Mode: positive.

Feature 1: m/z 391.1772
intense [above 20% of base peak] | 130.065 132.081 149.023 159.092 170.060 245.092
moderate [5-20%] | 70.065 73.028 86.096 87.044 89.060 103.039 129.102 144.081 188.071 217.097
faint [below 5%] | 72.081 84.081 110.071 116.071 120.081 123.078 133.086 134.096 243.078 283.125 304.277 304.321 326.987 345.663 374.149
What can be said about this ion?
Level 3: C22H22N4O3 | [M+H]+ | H-trp-trp-oh or isomer | NC(Cc1c[nH]c2ccccc12)C(=O)NC(Cc1c[nH]c2ccccc12)C(=O)O. Class: Organic acids and derivatives > Carboxylic acids and derivatives. tR 292 s.
Fragment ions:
- 70.065 = C4H8N+
- 72.081 = C4H10N+
- 84.081 = C5H10N+
- 86.096 = C5H12N+
- 116.071 = C5H10NO2+
- 120.081 = C8H10N+
- 130.065 = C9H8N+
- 132.081 = C9H10N+
- 144.081 = C10H10N+
- 149.023 = C8H5O3+
- 159.092 = C10H11N2+
- 170.060 = C11H8NO+
- 188.071 = C11H10NO2+
- 217.097 = C12H13N2O2+
- 245.092 = C13H13N2O3+
- 374.149 = C22H20N3O3+ (loss of NH3)

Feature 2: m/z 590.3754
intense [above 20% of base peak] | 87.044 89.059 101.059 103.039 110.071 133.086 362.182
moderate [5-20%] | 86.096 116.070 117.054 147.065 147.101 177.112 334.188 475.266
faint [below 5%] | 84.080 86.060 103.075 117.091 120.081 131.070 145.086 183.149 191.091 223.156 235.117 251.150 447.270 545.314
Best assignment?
Ion C26H56NO13+, likely [M+NH4]+ of C26H52O13; structure open. Class: Carboxylic acids and derivatives. tR 291 s.
Possible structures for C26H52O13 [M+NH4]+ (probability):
- COC(=O)COCCOCCOCCOCCOCCOCCOCCOCCOCCOCCOC(C)C (7%)
- CC(C)(C)OC(=O)COCCOCCOCCOCCOCCOCCOCCOCCOCCOCCO (5%)
- none of these (88%)
Fragment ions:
- 87.044 = C4H7O2+
- 89.059 = C4H9O2+
- 101.059 = C5H9O2+
- 103.039 = C4H7O3+
- 103.075 = C5H11O2+
- 117.054 = C5H9O3+
- 131.070 = C6H11O3+
- 145.086 = C7H13O3+
- 147.065 = C6H11O4+
- 147.101 = C7H15O3+

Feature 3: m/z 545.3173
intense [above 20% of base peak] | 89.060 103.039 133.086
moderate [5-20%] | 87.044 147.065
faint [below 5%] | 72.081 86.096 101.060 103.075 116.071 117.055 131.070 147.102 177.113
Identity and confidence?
Composition C24H49O13+; not identified further. This ion alone may not settle the call. tR 292 s.
Fragment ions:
- 87.044 = C4H7O2+
- 89.060 = C4H9O2+
- 103.039 = C4H7O3+
- 117.055 = C5H9O3+
- 147.065 = C6H11O4+

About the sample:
Sample origin: Burkholderia
Acquired on: Orbitrap ID-X
Preparation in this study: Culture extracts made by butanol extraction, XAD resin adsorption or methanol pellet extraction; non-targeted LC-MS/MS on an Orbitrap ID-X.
Run details: extract: XAD resin; medium: M9; method: Orbitrap ID-X LC-MS/MS
Data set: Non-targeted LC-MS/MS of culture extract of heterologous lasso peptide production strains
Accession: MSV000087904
